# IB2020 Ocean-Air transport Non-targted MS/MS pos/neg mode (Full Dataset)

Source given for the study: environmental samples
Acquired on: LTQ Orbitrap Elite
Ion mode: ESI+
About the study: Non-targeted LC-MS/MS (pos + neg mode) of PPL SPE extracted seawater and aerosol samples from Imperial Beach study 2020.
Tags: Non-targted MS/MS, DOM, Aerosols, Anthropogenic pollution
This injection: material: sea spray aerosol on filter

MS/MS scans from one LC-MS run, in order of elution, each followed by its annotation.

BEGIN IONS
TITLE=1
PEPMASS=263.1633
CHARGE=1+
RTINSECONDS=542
95.0852 1
109.1005 1
121.1007 1
133.1008 1
135.1165 1
147.0800 3 C10H11O+
147.1161 1
161.1320 1
165.0911 1
175.0742 1
175.1112 1
175.1481 1
189.1268 2 C13H17O+ loss of C3H6O2
199.1477 1
203.1064 1
203.1425 3 C14H19O+ loss of C2H4O2
203.1780 1
205.1216 5 C13H17O2+ loss of C3H6O
217.1246 1
217.1580 11 C15H21O+ loss of CH2O2
221.1531 1 C14H21O2+ loss of C2H2O
227.1428 1
227.1784 1
231.1365 1
245.1205 1
245.1529 26 C16H21O2+ loss of H2O
245.1858 2
263.1631 100 C16H23O3+ (precursor)
END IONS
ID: Composition C16H23O3+; not identified further. Estimated probability 1.00.

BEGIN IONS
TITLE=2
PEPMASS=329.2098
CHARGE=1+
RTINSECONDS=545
97.0647 2 C6H9O+
98.9840 3
107.0852 7 C8H11+
109.1007 3 C8H13+
123.1168 3 C9H15+
127.0753 2 C7H11O2+
135.1165 2 C10H15+
149.0954 4 C10H13O+
193.1216 4 C12H17O2+
207.1009 4 C12H15O3+
217.1229 3
231.1374 5 C15H19O2+ loss of C6H10O
232.1455 3 C15H20O2+•
233.1532 2 C15H21O2+ loss of C6H8O
268.2623 3
269.1165 3
269.1526 3 C18H21O2+ loss of C3H8O
269.1884 4 C19H25O+ loss of C2H4O2
271.1686 13 C18H23O2+ loss of C3H6O
283.1696 5
283.2057 2
287.1663 2
287.1996 28 C19H27O2+ loss of C2H2O
301.2162 3
311.1639 4
311.2002 18 C21H27O2+ loss of H2O
311.2358 3
329.2097 100 C21H29O3+ (precursor)
END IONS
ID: Composition C21H29O3+; not identified further. Estimated probability 0.99.

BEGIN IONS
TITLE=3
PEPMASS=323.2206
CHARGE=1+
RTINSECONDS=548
95.0851 6 C7H11+
107.0851 8 C8H11+
109.1008 14 C8H13+
121.1008 8 C9H13+
133.1008 9 C10H13+
135.1165 9 C10H15+
149.0956 6 C10H13O+
153.1269 7 C10H17O+
157.0856 6 C8H13O3+
163.1475 9 C12H19+
167.1062 11 C10H15O2+
173.1317 10 C13H17+
181.1582 41 C12H21O+
187.1476 13 C14H19+
209.1534 7 C13H21O2+
227.1790 6 C17H23+ loss of C2H8O4
233.1529 9 C15H21O2+ loss of C4H10O2
241.1941 8 C18H25+ loss of CH6O4
245.1897 6 C17H25O+ loss of C2H6O3
251.1614 8
259.2048 34 C18H27O+ loss of CH2O2 + H2O
263.2002 7 C17H27O2+ loss of C2H4O2
269.1890 26 C19H25O+ loss of 3 H2O
277.2160 11 C18H29O2+ loss of CH2O2
287.1996 84 C19H27O2+ loss of 2 H2O
305.2105 81 C19H29O3+ loss of H2O
305.2456 7
323.2206 100 C19H31O4+ (precursor)
END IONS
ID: Composition C19H31O4+; not identified further. Estimated probability 0.99.

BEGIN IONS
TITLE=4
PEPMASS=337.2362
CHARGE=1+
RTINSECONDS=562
109.1007 8 C8H13+
123.1163 14 C9H15+
147.1164 6 C11H15+
149.1320 7 C11H17+
157.0853 11 C8H13O3+
161.1320 6 C12H17+
167.1062 11 C10H15O2+
167.1424 9 C11H19O+
171.1007 7 C9H15O3+
187.1476 8 C14H19+
191.1789 8 C14H23+
195.1737 18 C13H23O+
201.1272 7
201.1631 35 C15H21+
205.1580 7 C14H21O+
213.1268 11
219.1737 7 C15H23O+
231.1372 12
241.1943 17 C18H25+ loss of C2H8O4
247.1685 15 C16H23O2+ loss of C4H10O2
255.2096 7 C19H27+ loss of CH6O4
257.1891 9 C18H25O+ loss of C2H8O3
259.2047 7 C18H27O+ loss of C2H6O3
273.2205 19 C19H29O+ loss of CH2O2 + H2O
283.2047 68 C20H27O+ loss of 3 H2O
301.2152 90 C20H29O2+ loss of 2 H2O
319.2258 97 C20H31O3+ loss of H2O
337.2354 100 C20H33O4+ (precursor)
END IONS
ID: Composition C20H33O4+; not identified further. Estimated probability 1.00.

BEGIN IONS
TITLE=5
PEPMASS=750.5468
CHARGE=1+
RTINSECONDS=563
86.0959 22 C5H12N+
154.1581 3
157.1333 5 C8H17N2O+
185.1277 22 C9H17N2O2+
199.1799 27 C11H23N2O+
225.1955 5 C13H25N2O+
227.1748 93 C12H23N2O2+
253.1904 23 C14H25N2O2+
267.2422 14 C16H31N2O+
295.2368 33 C17H31N2O2+
298.2116 100 C15H28N3O3+
340.2581 72 C18H34N3O3+
366.2738 42 C20H36N3O3+
383.3009 27 C20H39N4O3+
408.3206 30 C23H42N3O3+
411.2951 72 C21H39N4O4+
421.2788 6 C22H37N4O4+
425.3469 10 C23H45N4O3+
439.2886 4
451.3622 7
453.3427 13 C24H45N4O4+
479.3574 37 C26H47N4O4+
496.3837 22 C26H50N5O4+
521.4035 9 C29H53N4O4+
524.3794 38 C27H50N5O5+
592.4421 10 C32H58N5O5+
609.4633 6
637.4529 5 C34H61N4O7+
END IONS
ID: C39H72N7O7+; most likely C39H71N7O7 as [M+H]+. No structure assigned. Class: Carboxylic acids and derivatives. Estimated probability 0.97.
Ranked candidates for C39H71N7O7 [M+H]+: 0.13 CC(C)CC1NC(=O)C(C)NC(=O)C(CC(C)C)NC(=O)C(CC(C)C)NC(=O)C(CC(C)C)NC(=O)C(CC(C)C)NC(=O)C(CC(C)C)NC1=O (in silico) | 0.87 none of these

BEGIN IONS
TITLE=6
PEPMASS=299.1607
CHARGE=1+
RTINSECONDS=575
55.0544 6 C4H7+
57.0695 19 C4H9+
81.0693 5
83.0851 30 C6H11+
95.0852 5
98.9837 12 H4O4P+
101.0956 41 C6H13O+
109.1007 5
119.0845 4
121.1003 3
124.9994 7
133.1008 4
143.0100 25 C2H8O5P+
197.1321 3
199.0725 100 C6H16O5P+
211.1486 6
225.1268 4
235.1689 3
239.1439 4
239.1796 4
243.0990 5 C8H20O6P+ loss of C4H8
246.2289 4
253.1949 10
254.2555 4
271.2051 4
281.1547 6
281.1886 10
299.1652 43
END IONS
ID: Formula C12H27O6P, ion [M+H]+. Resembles Bis(2-butoxyethyl) hydrogen phosphate (CCCCOCCOP(=O)(O)OCCOCCCC) but not peak for peak; possibly an isomer.

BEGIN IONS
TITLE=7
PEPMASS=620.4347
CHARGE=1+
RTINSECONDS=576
64.0259 4
71.0851 19 C5H11+
87.0437 13 C4H7O2+
89.0591 88 C4H9O2+
106.8757 4
107.0698 7 C4H11O3+
109.0817 4
121.0642 14 C8H9O+
131.0702 8 C6H11O3+
133.0854 100 C6H13O3+
147.0800 15 C10H11O+
149.0946 4 C10H13O+
153.1945 5
165.0901 30 C10H13O2+
177.1118 20 C8H17O4+
209.1164 10 C12H17O3+
233.1894 52 C16H25O+
277.2150 97 C18H29O2+
279.1524 5
386.2411 4
438.2110 4
454.3355 5
508.9305 4
514.8997 5
558.2388 5
588.4052 7
END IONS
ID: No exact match. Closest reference: Nonoxynol-9, CCCCCCCCCc1ccc(OCCOCCOCCOCCOCCOCCOCCOCCOCCO)cc1 ([M+NH4]+ 634.4525), shifted by -14.0157 (-CH2). Ion C32H62NO10+, neutral C32H58O10. Probably one CH2 fewer (demethylated form or lower homolog); the site is not known. Treat the relationship as a lead only.

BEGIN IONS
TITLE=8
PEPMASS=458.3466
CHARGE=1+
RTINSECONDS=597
71.0850 25 C5H11+
82.9107 6
85.1006 20 C6H13+
89.0592 75
121.0641 65 C8H9O+
127.1162 6
133.0854 100
146.9933 6
147.0801 13 C10H11O+
149.0949 12 C10H13O+
151.9337 6
156.1378 12 C9H18NO+
163.1112 10 C11H15O+
165.0905 87 C10H13O2+
174.1478 46 C9H20NO2+
177.1106 16
177.1611 7
209.1166 39 C12H17O3+
227.1268 9 C12H19O4+
247.2053 33 C17H27O+
271.1523 6 C14H23O5+
291.2310 56
298.1424 6
315.1791 73 C16H27O6+
325.3089 25 C21H41O2+
339.3228 16
446.0176 10
456.0015 6
END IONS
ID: Composition C25H48NO6+; not identified further. Class: Benzene and substituted derivatives. Estimated probability 1.00.

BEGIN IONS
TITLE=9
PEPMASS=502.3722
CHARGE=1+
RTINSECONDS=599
71.0854 19 C5H11+
85.0405 7
85.1007 17 C6H13+
87.0438 6 C4H7O2+
89.0592 100
107.0698 13 C4H11O3+
121.0642 56 C8H9O+
133.0854 99
135.0793 16 C9H11O+
139.0748 7 C8H11O2+
147.0804 23 C10H11O+
149.0956 25 C10H13O+
152.8489 7
163.1102 11 C11H15O+
165.0904 88 C10H13O2+
177.1135 27
177.1266 7 C12H17O+
193.1198 10
209.1173 29 C12H17O3+
247.2054 43 C17H27O+
248.0759 7 C9H14NO7+
291.2307 89
315.1799 11 C16H27O6+
359.2067 29
380.1062 6
414.1812 6
474.7517 6
493.4301 7
END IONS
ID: Composition C27H52NO7+; not identified further. Class: Benzene and substituted derivatives. Estimated probability 1.00.

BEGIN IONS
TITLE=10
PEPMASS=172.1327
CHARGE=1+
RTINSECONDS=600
67.0545 11 C5H7+
95.0854 7 C7H11+ loss of C2H7NO2
109.1007 100 C8H13+ loss of CH5NO2
119.0852 7 C9H11+ loss of 2 H2O + NH3
137.0955 10 C9H13O+ loss of H2O + NH3
143.0854 6
144.0878 16
154.1221 34 C9H16NO+ loss of H2O
155.1060 56 C9H15O2+ loss of NH3
157.0647 9
157.1012 16
162.8509 4
172.1328 20 C9H18NO2+ (precursor)
END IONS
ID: Composition C9H18NO2+; not identified further. Class: Lactones. Estimated probability 1.00.

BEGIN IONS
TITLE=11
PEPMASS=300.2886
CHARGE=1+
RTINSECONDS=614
57.0700 3
62.0597 100 C2H8NO+
71.0851 6 C5H11+
81.0679 3
83.0834 4
85.0987 3
95.0822 5
95.0885 3
109.1041 3
123.1197 2
239.2365 4 C16H31O+ loss of C2H7NO
254.0560 5
257.0438 6
282.0516 25
282.2782 21 C18H36NO+ loss of H2O
283.2623 67 C18H35O2+ loss of NH3
285.0388 8
300.2899 43 C18H38NO2+ (precursor)
END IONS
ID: NAE 16:0, C18H37NO2, [M+H]+; N-acylethanolamine by its class-specific fragments.

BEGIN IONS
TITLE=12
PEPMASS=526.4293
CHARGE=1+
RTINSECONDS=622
87.0435 2
89.0592 76
107.0698 7 C4H11O3+
130.0859 2
133.0854 100
151.0962 3
177.1115 25
195.1219 2
239.1482 5 C10H23O6+
283.1741 7 C12H27O7+
327.2001 22 C14H31O8+
END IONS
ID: C27H60NO8+; most likely C27H56O8 as [M+NH4]+. No structure assigned. Class: Organooxygen compounds. Estimated probability 0.99.
Ranked candidates for C27H56O8 [M+NH4]+: 0.19 CCCCCCCCCCCCCOCCOCCOCCOCCOCCOCCOCCO | 0.10 CCCCCCCCCCCC(C)OCCOCCOCCOCCOCCOCCOCCO (in silico) | 0.71 none of these
